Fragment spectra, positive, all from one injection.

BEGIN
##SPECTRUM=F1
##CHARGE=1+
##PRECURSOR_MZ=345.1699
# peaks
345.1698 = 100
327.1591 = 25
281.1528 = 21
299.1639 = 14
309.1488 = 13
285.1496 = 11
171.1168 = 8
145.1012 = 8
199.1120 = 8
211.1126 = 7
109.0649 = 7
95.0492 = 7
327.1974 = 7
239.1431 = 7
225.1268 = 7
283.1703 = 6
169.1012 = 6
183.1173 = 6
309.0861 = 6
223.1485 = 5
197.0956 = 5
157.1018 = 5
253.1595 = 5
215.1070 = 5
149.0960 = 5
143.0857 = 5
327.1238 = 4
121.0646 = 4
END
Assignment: Ion formula C20H25O5+; adduct and structure open. RT 6.1 min.
Fragment ions: m/z 95.0492 C6H7O+; m/z 109.0649 C7H9O+; m/z 121.0646 C8H9O+; m/z 143.0857 C11H11+; m/z 145.1012 C11H13+; m/z 149.0960 C10H13O+; m/z 157.1018 C12H13+; m/z 169.1012 C13H13+; m/z 171.1168 C13H15+; m/z 183.1173 C14H15+; m/z 197.0956 C14H13O+; m/z 199.1120 C14H15O+; m/z 211.1126 C15H15O+; m/z 215.1070 C14H15O2+; m/z 223.1485 C17H19+; m/z 225.1268 C16H17O+; m/z 239.1431 C17H19O+; m/z 253.1595 C18H21O+ (C2H4O4 lost); m/z 281.1528 C19H21O2+ (CH2O2 + H2O lost); m/z 299.1639 C19H23O3+ (CH2O2 lost); m/z 309.1488 C20H21O3+ (2 H2O lost); m/z 327.1591 C20H23O4+ (H2O lost); m/z 345.1698 precursor

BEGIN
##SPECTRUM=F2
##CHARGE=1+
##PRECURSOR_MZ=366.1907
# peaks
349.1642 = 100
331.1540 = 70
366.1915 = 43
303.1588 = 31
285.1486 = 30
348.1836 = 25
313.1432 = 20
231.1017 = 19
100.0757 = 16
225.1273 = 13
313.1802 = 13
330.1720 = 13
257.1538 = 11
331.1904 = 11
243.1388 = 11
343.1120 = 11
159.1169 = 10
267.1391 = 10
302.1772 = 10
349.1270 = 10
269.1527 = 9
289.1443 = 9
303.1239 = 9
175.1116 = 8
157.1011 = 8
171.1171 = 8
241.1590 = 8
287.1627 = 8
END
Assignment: Ion formula C19H28NO6+; adduct and structure open. RT 5.9 min.
Fragment ions: m/z 157.1011 C12H13+; m/z 159.1169 C12H15+; m/z 171.1171 C13H15+; m/z 175.1116 C12H15O+; m/z 225.1273 C16H17O+; m/z 231.1017 C14H15O3+; m/z 241.1590 C17H21O+; m/z 243.1388 C16H19O2+; m/z 257.1538 C17H21O2+; m/z 269.1527 C18H21O2+ (CH7NO4 lost); m/z 285.1486 C18H21O3+ (CH7NO3 lost); m/z 289.1443 C17H21O4+ (C2H7NO2 lost); m/z 303.1588 C18H23O4+ (CH5NO2 lost); m/z 313.1432 C19H21O4+ (2 H2O + NH3 lost); m/z 331.1540 C19H23O5+ (H2O + NH3 lost); m/z 349.1642 C19H25O6+ (NH3 lost); m/z 366.1915 precursor

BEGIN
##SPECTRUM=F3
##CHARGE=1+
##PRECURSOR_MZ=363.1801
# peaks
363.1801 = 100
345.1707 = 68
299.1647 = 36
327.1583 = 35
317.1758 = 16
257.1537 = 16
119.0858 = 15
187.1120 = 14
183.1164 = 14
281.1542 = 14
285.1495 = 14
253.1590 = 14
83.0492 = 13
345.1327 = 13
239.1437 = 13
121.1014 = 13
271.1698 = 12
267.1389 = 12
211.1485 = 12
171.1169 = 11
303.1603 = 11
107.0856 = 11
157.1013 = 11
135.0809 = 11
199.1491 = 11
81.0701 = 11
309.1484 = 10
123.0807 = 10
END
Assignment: C20H27O6+; most likely C20H26O6 as [M+H]+. No structure assigned. RT 5.9 min.
Fragment ions: m/z 81.0701 C6H9+; m/z 83.0492 C5H7O+; m/z 107.0856 C8H11+; m/z 119.0858 C9H11+; m/z 121.1014 C9H13+; m/z 123.0807 C8H11O+; m/z 135.0809 C9H11O+; m/z 157.1013 C12H13+; m/z 171.1169 C13H15+; m/z 183.1164 C14H15+; m/z 187.1120 C13H15O+; m/z 199.1491 C15H19+; m/z 211.1485 C16H19+; m/z 239.1437 C17H19O+; m/z 253.1590 C18H21O+; m/z 257.1537 C17H21O2+; m/z 267.1389 C18H19O2+ (C2H8O4 lost); m/z 271.1698 C18H23O2+ (C2H4O4 lost); m/z 281.1542 C19H21O2+ (CH6O4 lost); m/z 285.1495 C18H21O3+ (C2H6O3 lost); m/z 299.1647 C19H23O3+ (CH2O2 + H2O lost); m/z 309.1484 C20H21O3+ (3 H2O lost); m/z 317.1758 C19H25O4+ (CH2O2 lost); m/z 327.1583 C20H23O4+ (2 H2O lost); m/z 345.1707 C20H25O5+ (H2O lost); m/z 363.1801 precursor

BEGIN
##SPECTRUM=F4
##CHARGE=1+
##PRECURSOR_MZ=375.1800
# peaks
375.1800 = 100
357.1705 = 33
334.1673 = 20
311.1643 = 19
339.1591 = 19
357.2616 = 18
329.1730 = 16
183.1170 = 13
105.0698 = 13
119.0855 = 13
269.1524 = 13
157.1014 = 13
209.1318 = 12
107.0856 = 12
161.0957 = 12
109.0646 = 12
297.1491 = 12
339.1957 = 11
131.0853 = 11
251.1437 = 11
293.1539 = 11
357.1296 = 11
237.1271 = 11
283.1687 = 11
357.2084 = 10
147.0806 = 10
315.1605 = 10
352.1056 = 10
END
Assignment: Ion formula C21H27O6+; adduct and structure open. RT 6.0 min.
Fragment ions: m/z 105.0698 C8H9+; m/z 107.0856 C8H11+; m/z 109.0646 C7H9O+; m/z 119.0855 C9H11+; m/z 131.0853 C10H11+; m/z 147.0806 C10H11O+; m/z 157.1014 C12H13+; m/z 161.0957 C11H13O+; m/z 183.1170 C14H15+; m/z 209.1318 C16H17+; m/z 237.1271 C17H17O+; m/z 251.1437 C18H19O+; m/z 283.1687 C19H23O2+ (C2H4O4 lost); m/z 293.1539 C20H21O2+ (CH6O4 lost); m/z 297.1491 C19H21O3+ (C2H6O3 lost); m/z 311.1643 C20H23O3+ (CH2O2 + H2O lost); m/z 339.1591 C21H23O4+ (2 H2O lost); m/z 357.1705 C21H25O5+ (H2O lost); m/z 375.1800 precursor

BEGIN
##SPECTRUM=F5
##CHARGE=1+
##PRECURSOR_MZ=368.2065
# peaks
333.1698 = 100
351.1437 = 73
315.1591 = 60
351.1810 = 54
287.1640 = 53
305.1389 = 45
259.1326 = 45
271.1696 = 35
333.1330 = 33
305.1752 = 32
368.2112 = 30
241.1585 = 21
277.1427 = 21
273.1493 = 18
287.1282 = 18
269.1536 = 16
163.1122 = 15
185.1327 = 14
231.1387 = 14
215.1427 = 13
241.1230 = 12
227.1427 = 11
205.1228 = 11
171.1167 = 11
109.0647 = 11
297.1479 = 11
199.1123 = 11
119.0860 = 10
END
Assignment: C19H30NO6+; most likely C19H26O6 as [M+NH4]+. No structure assigned. RT 5.9 min.
Fragment ions: m/z 109.0647 C7H9O+; m/z 119.0860 C9H11+; m/z 163.1122 C11H15O+; m/z 171.1167 C13H15+; m/z 185.1327 C14H17+; m/z 199.1123 C14H15O+; m/z 205.1228 C13H17O2+; m/z 215.1427 C15H19O+; m/z 227.1427 C16H19O+; m/z 231.1387 C15H19O2+; m/z 241.1230 C16H17O2+; m/z 241.1585 C17H21O+; m/z 259.1326 C16H19O3+; m/z 269.1536 C18H21O2+ (CH9NO4 lost); m/z 271.1696 C18H23O2+ (CH7NO4 lost); m/z 273.1493 C17H21O3+ (C2H9NO3 lost); m/z 277.1427 C16H21O4+ (C3H9NO2 lost); m/z 287.1282 C17H19O4+ (C2H11NO2 lost); m/z 287.1640 C18H23O3+ (CH7NO3 lost); m/z 297.1479 C19H21O3+ (H9NO3 lost); m/z 305.1389 C17H21O5+ (C2H9NO lost); m/z 305.1752 C18H25O4+ (CH5NO2 lost); m/z 315.1591 C19H23O4+ (2 H2O + NH3 lost); m/z 333.1698 C19H25O5+ (H2O + NH3 lost); m/z 351.1810 C19H27O6+ (NH3 lost); m/z 368.2112 precursor

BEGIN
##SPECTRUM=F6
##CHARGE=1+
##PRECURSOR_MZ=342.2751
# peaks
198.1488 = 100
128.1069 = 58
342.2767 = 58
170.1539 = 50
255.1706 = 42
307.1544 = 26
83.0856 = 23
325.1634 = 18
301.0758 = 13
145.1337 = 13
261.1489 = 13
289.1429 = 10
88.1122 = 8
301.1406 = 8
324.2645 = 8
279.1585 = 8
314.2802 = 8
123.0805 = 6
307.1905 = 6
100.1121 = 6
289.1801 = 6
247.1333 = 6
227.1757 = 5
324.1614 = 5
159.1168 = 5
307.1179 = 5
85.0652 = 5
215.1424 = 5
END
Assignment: C18H36N3O3+; most likely C18H35N3O3 as [M+H]+. No structure assigned. Class: Carboxylic acids and derivatives. RT 6.0 min.
Fragment ions: m/z 83.0856 C6H11+; m/z 85.0652 C5H9O+; m/z 88.1122 C5H14N+; m/z 100.1121 C6H14N+; m/z 123.0805 C8H11O+; m/z 128.1069 C7H14NO+; m/z 145.1337 C7H17N2O+; m/z 159.1168 C12H15+; m/z 170.1539 C10H20NO+; m/z 198.1488 C11H20NO2+; m/z 227.1757 C12H23N2O2+; m/z 255.1706 C13H23N2O3+ (C5H13N lost); m/z 314.2802 C17H36N3O2+ (CO lost); m/z 324.2645 C18H34N3O2+ (H2O lost); m/z 342.2767 precursor

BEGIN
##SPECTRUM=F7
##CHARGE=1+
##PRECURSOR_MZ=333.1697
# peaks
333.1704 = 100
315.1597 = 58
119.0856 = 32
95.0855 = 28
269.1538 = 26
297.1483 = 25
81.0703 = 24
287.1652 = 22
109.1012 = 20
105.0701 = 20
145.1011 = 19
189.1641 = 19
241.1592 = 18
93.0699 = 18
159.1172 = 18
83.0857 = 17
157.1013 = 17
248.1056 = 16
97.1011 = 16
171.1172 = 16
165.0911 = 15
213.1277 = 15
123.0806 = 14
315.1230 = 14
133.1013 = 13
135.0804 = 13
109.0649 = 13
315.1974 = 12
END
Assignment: Ion formula C19H25O5+; adduct and structure open. RT 5.9 min.
Fragment ions: m/z 81.0703 C6H9+; m/z 83.0857 C6H11+; m/z 93.0699 C7H9+; m/z 95.0855 C7H11+; m/z 97.1011 C7H13+; m/z 105.0701 C8H9+; m/z 109.0649 C7H9O+; m/z 109.1012 C8H13+; m/z 119.0856 C9H11+; m/z 123.0806 C8H11O+; m/z 133.1013 C10H13+; m/z 135.0804 C9H11O+; m/z 145.1011 C11H13+; m/z 157.1013 C12H13+; m/z 159.1172 C12H15+; m/z 165.0911 C10H13O2+; m/z 171.1172 C13H15+; m/z 189.1641 C14H21+; m/z 213.1277 C15H17O+; m/z 241.1592 C17H21O+ (C2H4O4 lost); m/z 269.1538 C18H21O2+ (CH2O2 + H2O lost); m/z 287.1652 C18H23O3+ (CH2O2 lost); m/z 297.1483 C19H21O3+ (2 H2O lost); m/z 315.1597 C19H23O4+ (H2O lost); m/z 333.1704 precursor

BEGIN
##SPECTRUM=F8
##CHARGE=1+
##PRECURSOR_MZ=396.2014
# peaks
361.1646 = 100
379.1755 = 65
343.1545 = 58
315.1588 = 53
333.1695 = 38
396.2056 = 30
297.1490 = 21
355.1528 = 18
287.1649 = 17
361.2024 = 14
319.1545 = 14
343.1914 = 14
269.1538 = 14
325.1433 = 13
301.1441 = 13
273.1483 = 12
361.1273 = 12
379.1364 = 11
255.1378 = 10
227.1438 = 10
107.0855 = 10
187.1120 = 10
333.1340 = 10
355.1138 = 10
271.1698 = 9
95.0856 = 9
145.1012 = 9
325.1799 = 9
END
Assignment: C20H30NO7+; most likely C20H26O7 as [M+NH4]+. No structure assigned. RT 6.0 min.
Fragment ions: m/z 95.0856 C7H11+; m/z 107.0855 C8H11+; m/z 145.1012 C11H13+; m/z 187.1120 C13H15O+; m/z 227.1438 C16H19O+; m/z 255.1378 C17H19O2+; m/z 269.1538 C18H21O2+; m/z 271.1698 C18H23O2+; m/z 273.1483 C17H21O3+; m/z 287.1649 C18H23O3+; m/z 297.1490 C19H21O3+ (CH9NO4 lost); m/z 301.1441 C18H21O4+ (C2H9NO3 lost); m/z 315.1588 C19H23O4+ (CH7NO3 lost); m/z 319.1545 C18H23O5+ (C2H7NO2 lost); m/z 325.1433 C20H21O4+ (H9NO3 lost); m/z 333.1340 C18H21O6+ (C2H9NO lost); m/z 333.1695 C19H25O5+ (CH5NO2 lost); m/z 343.1545 C20H23O5+ (2 H2O + NH3 lost); m/z 361.1646 C20H25O6+ (H2O + NH3 lost); m/z 379.1755 C20H27O7+ (NH3 lost); m/z 396.2056 precursor

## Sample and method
Source given for the study: environmental samples
Mass spectrometer: Q Exactive
Preparation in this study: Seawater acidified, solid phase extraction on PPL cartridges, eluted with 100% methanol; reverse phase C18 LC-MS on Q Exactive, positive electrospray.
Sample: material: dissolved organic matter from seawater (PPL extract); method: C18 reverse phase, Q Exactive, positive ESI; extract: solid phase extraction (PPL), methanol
Data set: Lab ETNP 2017 and 2018
MassIVE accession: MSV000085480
